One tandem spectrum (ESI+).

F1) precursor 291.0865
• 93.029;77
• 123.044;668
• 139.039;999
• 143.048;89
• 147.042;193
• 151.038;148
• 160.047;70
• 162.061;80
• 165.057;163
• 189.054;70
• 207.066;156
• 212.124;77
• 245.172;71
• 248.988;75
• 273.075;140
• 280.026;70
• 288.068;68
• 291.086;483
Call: The ion is C15H15O6+. RT = 2.2 min.
Assigned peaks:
m/z 123.044 C7H7O2+ (loss of C8H8O4)
m/z 139.039 C7H7O3+ (loss of C8H8O3)
m/z 143.048 C10H7O+ (loss of C5H8O5)
m/z 151.038 C8H7O3+ (loss of C7H8O3)
m/z 189.054 C11H9O3+ (loss of C4H6O3)
m/z 207.066 C11H11O4+ (loss of C4H4O2)
m/z 273.075 C15H13O5+ (loss of H2O)
m/z 291.086 C15H15O6+ precursor
Chance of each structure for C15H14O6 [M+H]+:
epicatechin, Oc1cc(O)c2c(c1)OC(c1ccc(O)c(O)c1)C(O)C2 0.19
2-(2,3-dihydroxyphenyl)-3,4-dihydro-2H-chromene-3,5,7-triol, Oc1cc(O)c2c(c1)OC(c1cccc(O)c1O)C(O)C2 0.05
other 0.76

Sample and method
Organism or sample type: Homo sapiens
Instrument: maXis
Preparation in this study: Skin swabs extracted; C18 reversed-phase LC-MS/MS, positive mode, maXis qTOF.
Material: skin swab
Method: C18 reversed-phase, positive mode, maXis
Dataset: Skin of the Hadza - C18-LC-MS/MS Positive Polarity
